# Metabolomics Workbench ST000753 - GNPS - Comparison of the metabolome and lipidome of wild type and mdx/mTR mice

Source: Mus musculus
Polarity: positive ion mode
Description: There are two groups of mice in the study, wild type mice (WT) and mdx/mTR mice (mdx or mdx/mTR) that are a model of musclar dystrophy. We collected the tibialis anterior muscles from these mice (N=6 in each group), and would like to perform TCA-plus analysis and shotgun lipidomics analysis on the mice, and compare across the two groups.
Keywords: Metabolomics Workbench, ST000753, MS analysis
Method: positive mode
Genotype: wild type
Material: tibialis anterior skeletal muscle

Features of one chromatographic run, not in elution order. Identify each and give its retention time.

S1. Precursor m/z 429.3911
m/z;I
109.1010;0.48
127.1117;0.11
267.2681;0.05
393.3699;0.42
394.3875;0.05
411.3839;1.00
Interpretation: Ion C26H53O4+, likely [M+H]+ of C26H52O4; structure open. It comes off at 275 s.
Peak assignments: 411.3839: C26H51O3+ loss of H2O; 393.3699: C26H49O2+ loss of 2 H2O; 267.2681: C18H35O+ loss of C8H18O3; 127.1117: C8H15O+; 109.1010: C8H13+

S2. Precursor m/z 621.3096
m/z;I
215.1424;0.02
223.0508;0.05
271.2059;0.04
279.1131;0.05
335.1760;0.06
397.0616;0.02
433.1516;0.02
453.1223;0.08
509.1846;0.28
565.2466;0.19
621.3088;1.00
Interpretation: Ion C33H51O7P2+, likely [M+H]+ of C33H50O7P2; structure open. It comes off at 274 s.
Peak assignments: 621.3088: C33H51O7P2+ (precursor); 565.2466: C29H43O7P2+ loss of C4H8; 509.1846: C25H35O7P2+ loss of C8H16; 453.1223: C21H27O7P2+ loss of C12H24; 433.1516: C19H31O7P2+ loss of C14H20; 397.0616: C17H19O7P2+; 271.2059: C19H27O+; 223.0508: C11H12O3P+; 215.1424: C15H19O+
Structure candidates for C33H50O7P2 [M+H]+, most likely first: CC(C)(C)c1ccc(OP2OCC3(CO2)COP(=O)(Oc2ccc(C(C)(C)C)cc2C(C)(C)C)OC3)c(C(C)(C)C)c1, p=30%; CC(C)(C)c1ccc(OP2(=O)OCC3(CO2)COP(=O)(c2ccc(C(C)(C)C)cc2C(C)(C)C)OC3)c(C(C)(C)C)c1 (in silico), p=4%; not listed, p=66%

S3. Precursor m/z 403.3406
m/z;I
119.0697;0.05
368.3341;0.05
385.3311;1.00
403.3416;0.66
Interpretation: Ion C23H47O5+, likely [M+H]+ of C23H46O5; structure open. Class: Fatty Acyls. It comes off at 207 s.
Peak assignments: 403.3416: C23H47O5+ (precursor); 385.3311: C23H45O4+ loss of H2O; 119.0697: C5H11O3+
Structure candidates for C23H46O5 [M+H]+, most likely first: [3-hydroxy-2,2-bis(hydroxymethyl)propyl] octadecanoate, CCCCCCCCCCCCCCCCCC(=O)OCC(CO)(CO)CO, p=21%; [2-hydroxy-3-(2-hydroxyethoxy)propyl] octadecanoate, CCCCCCCCCCCCCCCCCC(=O)OCC(O)COCCO, p=5%; CC(C)CCCCCCCCCCCCCCC(=O)OCC(CO)(CO)CO, p=5%; not listed, p=69%

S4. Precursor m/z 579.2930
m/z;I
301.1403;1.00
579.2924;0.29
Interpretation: Composition C32H44NaO8+; not identified further. It comes off at 192 s.
Peak assignments: 579.2924: C32H44NaO8+ (precursor); 301.1403: C16H22NaO4+

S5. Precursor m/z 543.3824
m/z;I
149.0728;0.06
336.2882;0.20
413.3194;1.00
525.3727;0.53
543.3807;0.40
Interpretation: Ion C29H55N2O5S+, likely [M+H]+ of C29H54N2O5S; structure open. Class: Fatty Acyls. It comes off at 194 s.
Peak assignments: 543.3807: C29H55N2O5S+ (precursor); 525.3727: C29H53N2O4S+ loss of H2O; 413.3194: C23H45N2O2S+ loss of C6H10O3; 336.2882: C21H38NO2+
Structure candidates for C29H54N2O5S [M+H]+, most likely first: CCCCCCCCC=CCCCCCCCC(=O)SCCNC(=O)CCNC(=O)C(O)C(C)(C)CO (in silico), p=17%; not listed, p=83%

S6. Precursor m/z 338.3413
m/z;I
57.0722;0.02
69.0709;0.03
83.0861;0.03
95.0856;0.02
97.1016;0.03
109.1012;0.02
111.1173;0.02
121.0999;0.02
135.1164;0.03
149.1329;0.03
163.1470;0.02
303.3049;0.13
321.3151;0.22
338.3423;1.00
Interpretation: Composition C22H44NO+; not identified further. It comes off at 272 s.
Peak assignments: 338.3423: C22H44NO+ (precursor); 321.3151: C22H41O+ loss of NH3; 303.3049: C22H39+ loss of H2O + NH3; 163.1470: C12H19+ loss of C10H25NO; 149.1329: C11H17+ loss of C11H27NO; 135.1164: C10H15+; 111.1173: C8H15+; 109.1012: C8H13+; 97.1016: C7H13+; 95.0856: C7H11+; 83.0861: C6H11+

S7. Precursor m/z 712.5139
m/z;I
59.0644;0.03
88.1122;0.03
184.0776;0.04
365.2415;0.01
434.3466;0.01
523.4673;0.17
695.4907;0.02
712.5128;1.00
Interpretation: Precursor ion composition C36H75NO10P+; no structure assigned. It comes off at 300 s.
Peak assignments: 712.5128: C36H75NO10P+ (precursor); 434.3466: C23H48NO6+; 88.1122: C5H14N+

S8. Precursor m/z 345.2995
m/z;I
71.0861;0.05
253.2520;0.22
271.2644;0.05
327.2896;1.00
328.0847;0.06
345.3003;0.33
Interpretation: Composition C20H41O4+; not identified further. It comes off at 189 s.
Peak assignments: 345.3003: C20H41O4+ (precursor); 327.2896: C20H39O3+ loss of H2O; 271.2644: C17H35O2+ loss of C3H6O2; 253.2520: C17H33O+ loss of C3H8O3; 71.0861: C5H11+

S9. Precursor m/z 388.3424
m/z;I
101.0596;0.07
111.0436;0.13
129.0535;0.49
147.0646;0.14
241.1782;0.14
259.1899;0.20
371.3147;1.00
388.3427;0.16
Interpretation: Composition C22H46NO4+; not identified further. It comes off at 253 s.
Peak assignments: 388.3427: C22H46NO4+ (precursor); 371.3147: C22H43O4+ loss of NH3; 259.1899: C14H27O4+ loss of C8H19N; 147.0646: C6H11O4+; 129.0535: C6H9O3+; 111.0436: C6H7O2+; 101.0596: C5H9O2+

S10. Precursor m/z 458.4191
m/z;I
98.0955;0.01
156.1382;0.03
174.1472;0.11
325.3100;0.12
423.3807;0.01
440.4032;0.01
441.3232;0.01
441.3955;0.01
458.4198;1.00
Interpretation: Ion C27H56NO4+, likely [M+H]+ of C27H55NO4; structure open. Class: Fatty Acyls. It comes off at 299 s.
Peak assignments: 458.4198: C27H56NO4+ (precursor); 441.3955: C27H53O4+ loss of NH3; 423.3807: C27H51O3+ loss of H2O + NH3; 325.3100: C21H41O2+ loss of C6H15NO2; 156.1382: C9H18NO+; 98.0955: C6H12N+
Structure candidates for C27H55NO4 [M+H]+, most likely first: CCCCCCCCCCCCCCCCCC(=O)OC(C)CN(CC(C)O)CC(C)O (in silico), p=10%; not listed, p=90%

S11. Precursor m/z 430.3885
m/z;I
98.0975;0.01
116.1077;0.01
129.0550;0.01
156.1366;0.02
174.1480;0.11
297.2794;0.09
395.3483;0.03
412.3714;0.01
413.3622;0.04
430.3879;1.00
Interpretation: Composition C25H52NO4+; not identified further. It comes off at 258 s.
Peak assignments: 430.3879: C25H52NO4+ (precursor); 413.3622: C25H49O4+ loss of NH3; 297.2794: C19H37O2+ loss of C6H15NO2; 174.1480: C9H20NO2+; 129.0550: C6H9O3+; 116.1077: C6H14NO+
